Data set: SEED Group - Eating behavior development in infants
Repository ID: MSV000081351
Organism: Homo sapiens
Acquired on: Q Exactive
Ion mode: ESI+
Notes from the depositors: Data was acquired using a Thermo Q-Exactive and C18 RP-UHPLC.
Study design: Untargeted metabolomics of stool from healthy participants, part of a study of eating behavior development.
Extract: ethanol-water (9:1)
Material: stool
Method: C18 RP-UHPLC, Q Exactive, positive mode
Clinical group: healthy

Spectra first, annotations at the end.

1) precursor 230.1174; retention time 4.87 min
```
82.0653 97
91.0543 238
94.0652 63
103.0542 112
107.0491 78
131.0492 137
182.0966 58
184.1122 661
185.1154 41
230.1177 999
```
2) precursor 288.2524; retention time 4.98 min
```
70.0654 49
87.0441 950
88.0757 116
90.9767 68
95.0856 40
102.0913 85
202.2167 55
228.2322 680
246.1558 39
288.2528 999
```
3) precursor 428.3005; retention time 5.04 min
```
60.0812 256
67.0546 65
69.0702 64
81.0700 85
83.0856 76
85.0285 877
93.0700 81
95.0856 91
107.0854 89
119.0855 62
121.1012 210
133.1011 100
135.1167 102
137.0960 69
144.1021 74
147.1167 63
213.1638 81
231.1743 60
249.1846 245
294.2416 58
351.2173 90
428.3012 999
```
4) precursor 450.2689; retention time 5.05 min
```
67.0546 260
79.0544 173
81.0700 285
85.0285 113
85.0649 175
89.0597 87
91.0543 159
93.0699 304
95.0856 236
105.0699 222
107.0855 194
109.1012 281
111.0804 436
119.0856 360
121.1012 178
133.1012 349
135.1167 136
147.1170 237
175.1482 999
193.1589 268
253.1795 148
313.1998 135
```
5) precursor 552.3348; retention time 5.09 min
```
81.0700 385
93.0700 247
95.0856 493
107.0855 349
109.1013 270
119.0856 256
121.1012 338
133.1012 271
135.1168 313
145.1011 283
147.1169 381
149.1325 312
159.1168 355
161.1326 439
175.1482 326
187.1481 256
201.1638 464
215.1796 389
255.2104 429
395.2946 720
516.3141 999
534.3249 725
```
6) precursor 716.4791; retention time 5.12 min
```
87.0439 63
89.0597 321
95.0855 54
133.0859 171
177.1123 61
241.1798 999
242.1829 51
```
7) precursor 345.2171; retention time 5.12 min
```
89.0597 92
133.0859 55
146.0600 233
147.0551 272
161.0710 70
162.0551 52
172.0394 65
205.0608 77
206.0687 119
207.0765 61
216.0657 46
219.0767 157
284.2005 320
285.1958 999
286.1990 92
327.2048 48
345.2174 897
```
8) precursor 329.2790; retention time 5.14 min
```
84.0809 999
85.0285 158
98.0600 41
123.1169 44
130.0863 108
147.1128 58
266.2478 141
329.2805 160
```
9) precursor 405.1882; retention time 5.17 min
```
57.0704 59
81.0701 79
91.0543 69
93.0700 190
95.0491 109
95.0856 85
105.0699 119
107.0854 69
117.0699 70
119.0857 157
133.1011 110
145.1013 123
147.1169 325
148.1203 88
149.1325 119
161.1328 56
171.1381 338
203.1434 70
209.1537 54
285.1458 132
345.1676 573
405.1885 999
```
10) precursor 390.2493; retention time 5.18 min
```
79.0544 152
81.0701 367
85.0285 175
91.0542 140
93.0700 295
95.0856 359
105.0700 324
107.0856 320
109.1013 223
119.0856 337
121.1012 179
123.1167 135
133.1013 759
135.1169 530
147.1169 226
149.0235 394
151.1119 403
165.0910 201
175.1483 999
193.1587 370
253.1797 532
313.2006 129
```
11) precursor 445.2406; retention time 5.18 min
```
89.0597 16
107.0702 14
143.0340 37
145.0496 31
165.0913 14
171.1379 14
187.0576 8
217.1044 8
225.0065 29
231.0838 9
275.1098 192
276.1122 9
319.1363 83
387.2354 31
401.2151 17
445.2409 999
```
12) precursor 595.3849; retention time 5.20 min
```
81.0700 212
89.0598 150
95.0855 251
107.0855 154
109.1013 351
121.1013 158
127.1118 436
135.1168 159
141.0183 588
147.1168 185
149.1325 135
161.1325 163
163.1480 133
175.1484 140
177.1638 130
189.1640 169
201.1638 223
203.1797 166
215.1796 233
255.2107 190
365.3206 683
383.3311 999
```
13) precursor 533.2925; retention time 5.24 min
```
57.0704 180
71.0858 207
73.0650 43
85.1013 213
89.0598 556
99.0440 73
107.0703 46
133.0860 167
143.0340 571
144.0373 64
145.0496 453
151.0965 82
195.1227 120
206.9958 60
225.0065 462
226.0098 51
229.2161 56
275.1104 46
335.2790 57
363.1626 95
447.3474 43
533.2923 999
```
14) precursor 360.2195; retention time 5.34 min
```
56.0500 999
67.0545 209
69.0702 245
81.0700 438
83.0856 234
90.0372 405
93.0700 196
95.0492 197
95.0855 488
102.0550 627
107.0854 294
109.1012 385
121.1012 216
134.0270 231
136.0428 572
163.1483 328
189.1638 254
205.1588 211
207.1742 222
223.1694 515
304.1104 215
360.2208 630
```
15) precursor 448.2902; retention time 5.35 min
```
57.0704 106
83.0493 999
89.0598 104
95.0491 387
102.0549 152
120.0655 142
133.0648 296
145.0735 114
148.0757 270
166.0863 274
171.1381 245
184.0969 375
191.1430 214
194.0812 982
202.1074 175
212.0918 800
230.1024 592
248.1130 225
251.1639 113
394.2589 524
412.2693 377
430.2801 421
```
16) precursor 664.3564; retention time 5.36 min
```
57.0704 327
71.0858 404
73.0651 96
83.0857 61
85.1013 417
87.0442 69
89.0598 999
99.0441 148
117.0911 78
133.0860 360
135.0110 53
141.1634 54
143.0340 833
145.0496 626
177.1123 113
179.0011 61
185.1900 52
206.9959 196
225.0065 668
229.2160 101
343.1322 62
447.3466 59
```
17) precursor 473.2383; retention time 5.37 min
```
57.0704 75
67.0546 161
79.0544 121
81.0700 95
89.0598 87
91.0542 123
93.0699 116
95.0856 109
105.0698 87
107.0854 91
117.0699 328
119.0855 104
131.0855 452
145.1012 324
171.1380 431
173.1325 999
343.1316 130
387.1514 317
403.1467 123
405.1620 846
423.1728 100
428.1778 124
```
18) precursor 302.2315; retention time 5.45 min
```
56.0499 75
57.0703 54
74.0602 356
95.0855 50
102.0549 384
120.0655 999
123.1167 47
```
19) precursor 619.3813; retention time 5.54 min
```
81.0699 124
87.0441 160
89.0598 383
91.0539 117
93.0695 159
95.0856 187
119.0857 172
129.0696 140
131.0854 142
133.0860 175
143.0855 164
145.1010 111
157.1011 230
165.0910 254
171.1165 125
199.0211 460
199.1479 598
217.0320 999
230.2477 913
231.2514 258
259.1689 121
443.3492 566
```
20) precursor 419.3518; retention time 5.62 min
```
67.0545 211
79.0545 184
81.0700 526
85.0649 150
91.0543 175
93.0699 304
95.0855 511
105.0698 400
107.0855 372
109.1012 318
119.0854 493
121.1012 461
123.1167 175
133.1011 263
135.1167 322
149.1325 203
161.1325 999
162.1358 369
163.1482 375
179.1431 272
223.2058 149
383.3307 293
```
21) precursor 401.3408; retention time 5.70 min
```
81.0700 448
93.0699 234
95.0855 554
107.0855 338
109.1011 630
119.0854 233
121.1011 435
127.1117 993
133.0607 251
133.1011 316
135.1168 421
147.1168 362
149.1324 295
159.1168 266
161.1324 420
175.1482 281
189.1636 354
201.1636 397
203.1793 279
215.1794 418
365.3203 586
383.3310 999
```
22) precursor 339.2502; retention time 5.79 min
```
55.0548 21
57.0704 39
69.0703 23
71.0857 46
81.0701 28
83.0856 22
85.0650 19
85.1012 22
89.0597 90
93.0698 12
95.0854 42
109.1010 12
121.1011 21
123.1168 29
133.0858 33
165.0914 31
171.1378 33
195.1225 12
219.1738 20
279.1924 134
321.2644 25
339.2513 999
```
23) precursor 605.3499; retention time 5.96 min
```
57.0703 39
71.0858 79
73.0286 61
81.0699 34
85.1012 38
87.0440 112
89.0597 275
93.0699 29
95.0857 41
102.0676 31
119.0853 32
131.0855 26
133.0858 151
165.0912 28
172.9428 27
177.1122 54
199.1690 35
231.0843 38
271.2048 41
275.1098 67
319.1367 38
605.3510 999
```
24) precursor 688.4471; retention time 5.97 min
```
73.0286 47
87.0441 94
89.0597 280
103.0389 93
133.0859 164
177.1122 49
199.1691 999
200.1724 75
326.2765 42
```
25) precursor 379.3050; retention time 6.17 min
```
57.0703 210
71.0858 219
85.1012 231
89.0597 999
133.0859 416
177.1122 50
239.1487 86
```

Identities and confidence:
1 (230.1174): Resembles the [M+H]+ spectrum of 3-phenyl-2-pyrrolylpropanoic acid (O=C(O)C(Cc1ccccc1)n1cccc1, m/z 216.1019); the precursor differs by +CH2. 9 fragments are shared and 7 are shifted. Ion C14H16NO2+, neutral C14H15NO2. Most simply one more CH2 (methylated form or homolog), position undetermined.
Fragment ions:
- m/z 82.0653 C5H8N+ loss of C9H8O2
- m/z 91.0543 C7H7+ loss of C7H9NO2
- m/z 94.0652 C6H8N+ loss of C8H8O2
- m/z 103.0542 C8H7+ loss of C6H9NO2
- m/z 107.0491 C7H7O+ loss of C7H9NO
- m/z 131.0492 C9H7O+ loss of C5H9NO
- m/z 182.0966 C13H12N+ loss of CH4O2
- m/z 184.1122 C13H14N+ loss of CH2O2
- m/z 230.1177 C14H16NO2+ (precursor)
2 (288.2524): Likely formula C16H33NO3 ([M+H]+, ion C16H34NO3+).
Fragment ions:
- m/z 70.0654 C4H8N+
- m/z 87.0441 C4H7O2+
- m/z 88.0757 C4H10NO+
- m/z 95.0856 C7H11+ loss of C9H23NO3
- m/z 102.0913 C5H12NO+ loss of C11H22O2
- m/z 202.2167 C12H28NO+ loss of C4H6O2
- m/z 228.2322 C14H30NO+ loss of C2H4O2
- m/z 288.2528 C16H34NO3+ (precursor)
Structure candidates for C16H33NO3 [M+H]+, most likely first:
- CCCCCCCCCCN(CCO)CCOC(C)=O (in silico) (0.20)
- not listed (0.80)
3 (428.3005): Fragments are those of a acylcarnitine. Mass fits CAR 16:2;O2, C23H41NO6, as [M+H]+.
Fragment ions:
- m/z 60.0812 C3H10N+
- m/z 67.0546 C5H7+
- m/z 69.0702 C5H9+
- m/z 81.0700 C6H9+
- m/z 83.0856 C6H11+
- m/z 85.0285 C4H5O2+
- m/z 93.0700 C7H9+
- m/z 95.0856 C7H11+
- m/z 107.0854 C8H11+
- m/z 119.0855 C9H11+
- m/z 121.1012 C9H13+
- m/z 135.1167 C10H15+
- m/z 137.0960 C9H13O+
- m/z 144.1021 C7H14NO2+
- m/z 147.1167 C11H15+
- m/z 213.1638 C16H21+
- m/z 231.1743 C16H23O+ loss of C7H19NO5
- m/z 249.1846 C16H25O2+ loss of C7H17NO4
- m/z 294.2416 C18H32NO2+ loss of C5H10O4
- m/z 351.2173 C20H31O5+ loss of C3H11NO
- m/z 428.3012 C23H42NO6+ (precursor)
4 (450.2689): Likely formula C21H36O9 ([M+NH4]+, ion C21H40NO9+).
Fragment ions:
- m/z 67.0546 C5H7+
- m/z 79.0544 C6H7+
- m/z 81.0700 C6H9+
- m/z 85.0285 C4H5O2+
- m/z 85.0649 C5H9O+
- m/z 89.0597 C4H9O2+
- m/z 91.0543 C7H7+
- m/z 93.0699 C7H9+
- m/z 95.0856 C7H11+
- m/z 105.0699 C8H9+
- m/z 107.0855 C8H11+
- m/z 109.1012 C8H13+
- m/z 111.0804 C7H11O+
- m/z 119.0856 C9H11+
- m/z 121.1012 C9H13+
- m/z 135.1167 C10H15+
- m/z 147.1170 C11H15+
- m/z 175.1482 C13H19+
- m/z 193.1589 C13H21O+
- m/z 253.1795 C15H25O3+ loss of C6H15NO6
- m/z 313.1998 C17H29O5+ loss of C4H11NO4
5 (552.3348): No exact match. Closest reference: Cys-UDCA, CC(CCC(=O)NC(CS)C(=O)O)C1CCC2C3C(O)CC4CC(O)CCC4(C)C3CCC12C ([M+H]+ 496.3091), shifted by +56.0262 (+C3H4O). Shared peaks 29, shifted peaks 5. Likely C30H49NO6S, observed as [M+H]+. Treat the relationship as a lead only.
Fragment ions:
- m/z 81.0700 C6H9+
- m/z 93.0700 C7H9+
- m/z 95.0856 C7H11+
- m/z 107.0855 C8H11+
- m/z 109.1013 C8H13+
- m/z 119.0856 C9H11+
- m/z 121.1012 C9H13+
- m/z 135.1168 C10H15+
- m/z 145.1011 C11H13+
- m/z 147.1169 C11H15+
- m/z 149.1325 C11H17+
- m/z 159.1168 C12H15+
- m/z 161.1326 C12H17+
- m/z 175.1482 C13H19+
- m/z 187.1481 C14H19+
- m/z 201.1638 C15H21+
- m/z 215.1796 C16H23+
- m/z 255.2104 C19H27+
- m/z 395.2946 C27H39O2+ loss of C3H11NO4S
- m/z 516.3141 C30H46NO4S+ loss of 2 H2O
6 (716.4791): Likely formula C34H66O14 ([M+NH4]+, ion C34H70NO14+).
Fragment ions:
- m/z 87.0439 C4H7O2+
- m/z 89.0597 C4H9O2+
- m/z 95.0855 C7H11+
- m/z 177.1123 C8H17O4+
- m/z 241.1798 C14H25O3+
7 (345.2171): Likely formula C20H28N2O3 ([M+H]+, ion C20H29N2O3+).
Fragment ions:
- m/z 146.0600 C9H8NO+ loss of C11H21NO2
- m/z 147.0551 C8H7N2O+ loss of C12H22O2
- m/z 161.0710 C9H9N2O+ loss of C11H20O2
- m/z 162.0551 C9H8NO2+ loss of C11H21NO
- m/z 172.0394 C10H6NO2+ loss of C10H23NO
- m/z 205.0608 C10H9N2O3+ loss of C10H20
- m/z 206.0687 C10H10N2O3+•
- m/z 207.0765 C10H11N2O3+ loss of C10H18
- m/z 216.0657 C12H10NO3+ loss of C8H19N
- m/z 219.0767 C11H11N2O3+ loss of C9H18
- m/z 284.2005 C19H26NO+ loss of CH3NO2
- m/z 285.1958 C18H25N2O+ loss of C2H4O2
- m/z 345.2174 C20H29N2O3+ (precursor)
8 (329.2790): Likely formula C18H36N2O3 ([M+H]+, ion C18H37N2O3+).
Fragment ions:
- m/z 84.0809 C5H10N+
- m/z 85.0285 C4H5O2+
- m/z 98.0600 C5H8NO+
- m/z 123.1169 C9H15+
- m/z 130.0863 C6H12NO2+ loss of C12H25NO
- m/z 147.1128 C6H15N2O2+ loss of C12H22O
- m/z 266.2478 C17H32NO+ loss of CH5NO2
- m/z 329.2805 C18H37N2O3+ (precursor)
Structure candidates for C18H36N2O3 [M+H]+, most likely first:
- Lauroyl Lysine, CCCCCCCCCCCC(=O)NCCCCC(N)C(=O)O (0.19)
- Lys-C12:0, CCCCCCCCCCCC(=O)NC(CCCCN)C(=O)O (0.08)
- not listed (0.73)
9 (405.1882): Likely formula C20H30O7 ([M+Na]+, ion C20H30NaO7+).
Fragment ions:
- m/z 57.0704 C4H9+
- m/z 81.0701 C6H9+
- m/z 91.0543 C7H7+
- m/z 93.0700 C7H9+
- m/z 95.0491 C6H7O+
- m/z 95.0856 C7H11+
- m/z 105.0699 C8H9+
- m/z 107.0854 C8H11+
- m/z 117.0699 C9H9+
- m/z 119.0857 C9H11+
- m/z 145.1013 C11H13+
- m/z 147.1169 C11H15+
- m/z 149.1325 C11H17+
- m/z 161.1328 C12H17+
- m/z 171.1381 C10H19O2+
- m/z 203.1434 C14H19O+
- m/z 209.1537 C13H21O2+ loss of C7H9NaO5
- m/z 285.1458 C16H22NaO3+ loss of C4H8O4
- m/z 345.1676 C18H26NaO5+ loss of C2H4O2
- m/z 405.1885 C20H30NaO7+ (precursor)
Structure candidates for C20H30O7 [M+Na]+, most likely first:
- C=CCCCC(OC(C)=O)C1OCC(C(=C)C)C(OC(C)=O)C1OC(C)=O (0.10)
- not listed (0.90)
10 (390.2493): Likely formula C19H32O7 ([M+NH4]+, ion C19H36NO7+).
Fragment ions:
- m/z 79.0544 C6H7+
- m/z 81.0701 C6H9+
- m/z 85.0285 C4H5O2+
- m/z 91.0542 C7H7+
- m/z 93.0700 C7H9+
- m/z 95.0856 C7H11+
- m/z 105.0700 C8H9+
- m/z 107.0856 C8H11+
- m/z 109.1013 C8H13+
- m/z 119.0856 C9H11+
- m/z 121.1012 C9H13+
- m/z 123.1167 C9H15+
- m/z 135.1169 C10H15+
- m/z 147.1169 C11H15+
- m/z 149.0235 C8H5O3+
- m/z 151.1119 C10H15O+
- m/z 165.0910 C10H13O2+
- m/z 175.1483 C13H19+
- m/z 193.1587 C13H21O+ loss of C6H15NO6
- m/z 253.1797 C15H25O3+ loss of C4H11NO4
- m/z 313.2006 C17H29O5+ loss of C2H7NO2
11 (445.2406): Likely formula C20H38O9 ([M+Na]+, ion C20H38NaO9+).
Fragment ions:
- m/z 89.0597 C4H9O2+
- m/z 107.0702 C4H11O3+
- m/z 143.0340 C6H7O4+
- m/z 145.0496 C6H9O4+
- m/z 165.0913 C10H13O2+
- m/z 171.1379 C10H19O2+
- m/z 187.0576 C6H12NaO5+
- m/z 217.1044 C8H18NaO5+
- m/z 231.0838 C8H16NaO6+
- m/z 275.1098 C10H20NaO7+ loss of C10H18O2
- m/z 319.1363 C12H24NaO8+ loss of C8H14O
- m/z 387.2354 C18H36NaO7+ loss of C2H2O2
- m/z 445.2409 C20H38NaO9+ (precursor)
Structure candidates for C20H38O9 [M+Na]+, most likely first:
- CCCCCCCC(=O)OCCOCCOCCOCCOCCOCC(=O)O (0.49)
- CCCCC(CC)C(=O)OCCOCCOCCOCCOCCOCC(=O)O (0.22)
- not listed (0.29)
12 (595.3849): The ion is C33H55O9+.
Fragment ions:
- m/z 81.0700 C6H9+
- m/z 95.0855 C7H11+
- m/z 107.0855 C8H11+
- m/z 109.1013 C8H13+
- m/z 121.1013 C9H13+
- m/z 127.1118 C8H15O+
- m/z 135.1168 C10H15+
- m/z 141.0183 C6H5O4+
- m/z 147.1168 C11H15+
- m/z 149.1325 C11H17+
- m/z 161.1325 C12H17+
- m/z 163.1480 C12H19+
- m/z 175.1484 C13H19+
- m/z 177.1638 C13H21+
- m/z 189.1640 C14H21+
- m/z 201.1638 C15H21+
- m/z 203.1797 C15H23+
- m/z 215.1796 C16H23+
- m/z 255.2107 C19H27+
- m/z 365.3206 C27H41+
- m/z 383.3311 C27H43O+
13 (533.2925): Likely formula C24H46O11 ([M+Na]+, ion C24H46NaO11+).
Fragment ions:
- m/z 57.0704 C4H9+
- m/z 71.0858 C5H11+
- m/z 73.0650 C4H9O+
- m/z 85.1013 C6H13+
- m/z 89.0598 C4H9O2+
- m/z 99.0440 C5H7O2+
- m/z 107.0703 C4H11O3+
- m/z 143.0340 C6H7O4+
- m/z 145.0496 C6H9O4+
- m/z 151.0965 C6H15O4+
- m/z 195.1227 C8H19O5+
- m/z 229.2161 C14H29O2+
- m/z 275.1104 C10H20NaO7+
- m/z 335.2790 C18H39O5+ loss of C6H7NaO6
- m/z 363.1626 C14H28NaO9+ loss of C10H18O2
- m/z 533.2923 C24H46NaO11+ (precursor)
Structure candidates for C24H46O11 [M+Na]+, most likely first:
- CCCCCCCC(=O)OCCOCCOCCOCCOCCOCCOCCOCC(=O)O (0.26)
- CCCCC(CC)C(=O)OCCOCCOCCOCCOCCOCCOCCOCC(=O)O (0.14)
- not listed (0.60)
14 (360.2195): The ion is C18H34NO4S+.
Fragment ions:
- m/z 56.0500 C3H6N+
- m/z 67.0545 C5H7+
- m/z 69.0702 C5H9+
- m/z 81.0700 C6H9+
- m/z 83.0856 C6H11+
- m/z 90.0372 C3H8NS+
- m/z 93.0700 C7H9+
- m/z 95.0492 C6H7O+
- m/z 95.0855 C7H11+
- m/z 102.0550 C4H8NO2+
- m/z 107.0854 C8H11+
- m/z 109.1012 C8H13+
- m/z 121.1012 C9H13+
- m/z 134.0270 C4H8NO2S+
- m/z 136.0428 C4H10NO2S+
- m/z 163.1483 C12H19+ loss of C6H15NO4S
- m/z 189.1638 C14H21+ loss of C4H13NO4S
- m/z 205.1588 C14H21O+ loss of C4H13NO3S
- m/z 207.1742 C14H23O+ loss of C4H11NO3S
- m/z 223.1694 C14H23O2+ loss of C4H11NO2S
- m/z 360.2208 C18H34NO4S+ (precursor)
15 (448.2902): Likely formula C22H41NO8 ([M+H]+, ion C22H42NO8+).
Fragment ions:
- m/z 57.0704 C4H9+
- m/z 83.0493 C5H7O+
- m/z 89.0598 C4H9O2+
- m/z 95.0491 C6H7O+
- m/z 102.0549 C4H8NO2+
- m/z 120.0655 C4H10NO3+
- m/z 133.0648 C9H9O+
- m/z 148.0757 C9H10NO+
- m/z 166.0863 C9H12NO2+
- m/z 171.1381 C10H19O2+
- m/z 184.0969 C9H14NO3+
- m/z 191.1430 C13H19O+
- m/z 194.0812 C10H12NO3+
- m/z 202.1074 C9H16NO4+
- m/z 212.0918 C10H14NO4+
- m/z 230.1024 C10H16NO5+
- m/z 248.1130 C10H18NO6+
- m/z 394.2589 C22H36NO5+ loss of 3 H2O
- m/z 412.2693 C22H38NO6+ loss of 2 H2O
- m/z 430.2801 C22H40NO7+ loss of H2O
16 (664.3564): Likely formula C28H54O14S ([M+NH4]+, ion C28H58NO14S+).
Fragment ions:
- m/z 57.0704 C4H9+
- m/z 71.0858 C5H11+
- m/z 73.0651 C4H9O+
- m/z 83.0857 C6H11+
- m/z 85.1013 C6H13+
- m/z 87.0442 C4H7O2+
- m/z 89.0598 C4H9O2+
- m/z 99.0441 C5H7O2+
- m/z 117.0911 C6H13O2+
- m/z 135.0110 C4H7O3S+
- m/z 141.1634 C10H21+
- m/z 143.0340 C6H7O4+
- m/z 145.0496 C6H9O4+
- m/z 177.1123 C8H17O4+
- m/z 179.0011 C5H7O5S+
- m/z 185.1900 C12H25O+
- m/z 206.9959 C6H7O6S+
- m/z 225.0065 C6H9O7S+
- m/z 229.2160 C14H29O2+
- m/z 343.1322 C23H19O3+
Structure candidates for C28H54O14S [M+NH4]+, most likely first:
- CCCCCCCCCCOCCOCCOCCOCCOCCOCCOCCOC(=O)CC(C(=O)O)S(=O)(=O)O (in silico) (0.05)
- CCCCCCCCCCOCCOCCOCCOCCOCCOCCOCCOC(=O)C(CC(=O)O)S(=O)(=O)O (in silico) (0.05)
- not listed (0.90)
17 (473.2383): The ion is C23H37O10+.
Fragment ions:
- m/z 57.0704 C4H9+
- m/z 67.0546 C5H7+
- m/z 79.0544 C6H7+
- m/z 81.0700 C6H9+
- m/z 89.0598 C4H9O2+
- m/z 91.0542 C7H7+
- m/z 93.0699 C7H9+
- m/z 95.0856 C7H11+
- m/z 105.0698 C8H9+
- m/z 107.0854 C8H11+
- m/z 117.0699 C9H9+
- m/z 119.0855 C9H11+
- m/z 131.0855 C10H11+
- m/z 145.1012 C11H13+
- m/z 171.1380 C10H19O2+
- m/z 173.1325 C13H17+
18 (302.2315): Likely formula C16H31NO4 ([M+H]+, ion C16H32NO4+). Class: Carboxylic acids and derivatives.
Fragment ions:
- m/z 56.0499 C3H6N+
- m/z 57.0703 C4H9+
- m/z 74.0602 C3H8NO+
- m/z 95.0855 C7H11+
- m/z 102.0549 C4H8NO2+
- m/z 120.0655 C4H10NO3+ loss of C12H22O
- m/z 123.1167 C9H15+ loss of C7H17NO4
Structure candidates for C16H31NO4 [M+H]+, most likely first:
- Thr-C12:0, CCCCCCCCCCCC(=O)NC(C(=O)O)C(C)O (0.21)
- not listed (0.79)
19 (619.3813): Likely formula C33H56O9 ([M+Na]+, ion C33H56NaO9+).
Fragment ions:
- m/z 81.0699 C6H9+
- m/z 87.0441 C4H7O2+
- m/z 91.0539 C7H7+
- m/z 93.0695 C7H9+
- m/z 95.0856 C7H11+
- m/z 119.0857 C9H11+
- m/z 129.0696 C10H9+
- m/z 131.0854 C10H11+
- m/z 143.0855 C11H11+
- m/z 145.1010 C11H13+
- m/z 157.1011 C12H13+
- m/z 165.0910 C10H13O2+
- m/z 171.1165 C13H15+
- m/z 199.0211 C6H8NaO6+
- m/z 199.1479 C15H19+
- m/z 217.0320 C6H10NaO7+
- m/z 259.1689 C17H23O2+
- m/z 443.3492 C27H48NaO3+ loss of C6H8O6
20 (419.3518): The ion is C27H47O3+.
Fragment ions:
- m/z 67.0545 C5H7+
- m/z 79.0545 C6H7+
- m/z 81.0700 C6H9+
- m/z 85.0649 C5H9O+
- m/z 91.0543 C7H7+
- m/z 93.0699 C7H9+
- m/z 95.0855 C7H11+
- m/z 105.0698 C8H9+
- m/z 107.0855 C8H11+
- m/z 109.1012 C8H13+
- m/z 119.0854 C9H11+
- m/z 121.1012 C9H13+
- m/z 123.1167 C9H15+
- m/z 135.1167 C10H15+
- m/z 149.1325 C11H17+
- m/z 161.1325 C12H17+
- m/z 163.1482 C12H19+
- m/z 179.1431 C12H19O+
- m/z 223.2058 C15H27O+ loss of C12H20O2
- m/z 383.3307 C27H43O+ loss of 2 H2O
21 (401.3408): Likely formula C27H44O2 ([M+H]+, ion C27H45O2+). Class: Steroids and steroid derivatives.
Fragment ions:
- m/z 81.0700 C6H9+
- m/z 93.0699 C7H9+
- m/z 95.0855 C7H11+
- m/z 107.0855 C8H11+
- m/z 109.1011 C8H13+
- m/z 119.0854 C9H11+
- m/z 121.1011 C9H13+
- m/z 127.1117 C8H15O+
- m/z 135.1168 C10H15+
- m/z 147.1168 C11H15+
- m/z 149.1324 C11H17+
- m/z 159.1168 C12H15+
- m/z 161.1324 C12H17+
- m/z 175.1482 C13H19+
- m/z 189.1636 C14H21+
- m/z 201.1636 C15H21+
- m/z 203.1793 C15H23+ loss of C12H22O2
- m/z 215.1794 C16H23+ loss of C11H22O2
- m/z 365.3203 C27H41+ loss of 2 H2O
- m/z 383.3310 C27H43O+ loss of H2O
Structure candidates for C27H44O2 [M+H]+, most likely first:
- CC(C)C(=O)CCC(C)C1CCC2C3=CCC4CC(O)CCC4(C)C3CCC21C (0.14)
- CC(C)C(=O)CCC(C)C1CCC2C3C(O)CC4=CCCCC4(C)C3CCC12C (0.05)
- CCCC(=O)CCC(C)C1CCC2C3CC=C4CC(O)CCC4(C)C3CCC12C (0.03)
- not listed (0.78)
22 (339.2502): Likely formula C18H36O4 ([M+Na]+, ion C18H36NaO4+).
Fragment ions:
- m/z 55.0548 C4H7+
- m/z 57.0704 C4H9+
- m/z 69.0703 C5H9+
- m/z 71.0857 C5H11+
- m/z 81.0701 C6H9+
- m/z 83.0856 C6H11+
- m/z 85.0650 C5H9O+
- m/z 85.1012 C6H13+
- m/z 93.0698 C7H9+
- m/z 95.0854 C7H11+
- m/z 109.1010 C8H13+
- m/z 121.1011 C9H13+
- m/z 123.1168 C9H15+
- m/z 171.1378 C10H19O2+ loss of C8H17NaO2
- m/z 219.1738 C15H23O+ loss of C3H13NaO3
- m/z 279.1924 C15H28NaO3+ loss of C3H8O
- m/z 339.2513 C18H36NaO4+ (precursor)
23 (605.3499): Likely formula C28H54O12 ([M+Na]+, ion C28H54NaO12+).
Fragment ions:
- m/z 57.0703 C4H9+
- m/z 71.0858 C5H11+
- m/z 73.0286 C3H5O2+
- m/z 81.0699 C6H9+
- m/z 85.1012 C6H13+
- m/z 87.0440 C4H7O2+
- m/z 89.0597 C4H9O2+
- m/z 93.0699 C7H9+
- m/z 95.0857 C7H11+
- m/z 119.0853 C9H11+
- m/z 131.0855 C10H11+
- m/z 165.0912 C10H13O2+
- m/z 177.1122 C8H17O4+
- m/z 199.1690 C12H23O2+
- m/z 231.0843 C8H16NaO6+
- m/z 271.2048 C19H27O+
- m/z 275.1098 C10H20NaO7+
- m/z 319.1367 C12H24NaO8+
- m/z 605.3510 C28H54NaO12+ (precursor)
Structure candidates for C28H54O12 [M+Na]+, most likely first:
- CCCCCCCCCC(=O)OCCOCCOCCOCCOCCOCCOCCOCCOCC(=O)O (0.43)
- not listed (0.57)
24 (688.4471): Likely formula C32H62O14 ([M+NH4]+, ion C32H66NO14+).
Fragment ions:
- m/z 73.0286 C3H5O2+
- m/z 87.0441 C4H7O2+
- m/z 89.0597 C4H9O2+
- m/z 103.0389 C4H7O3+
- m/z 177.1122 C8H17O4+
- m/z 199.1691 C12H23O2+
Structure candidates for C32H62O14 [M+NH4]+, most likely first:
- CCCCCCCCCC(=O)OCCOCCOCCOCCOCCOCCOCCOCCOCCOCCOCC(=O)O (0.50)
- CCCCCCCCCC(=O)OCCOC(=O)COCCOCCOCCOCCOCCOCCOCCOCCOCCO (in silico) (0.05)
- not listed (0.45)
25 (379.3050): The ion is C20H43O6+.
Fragment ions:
- m/z 57.0703 C4H9+
- m/z 71.0858 C5H11+
- m/z 85.1012 C6H13+
- m/z 89.0597 C4H9O2+
- m/z 177.1122 C8H17O4+
- m/z 239.1487 C10H23O6+ loss of C10H20
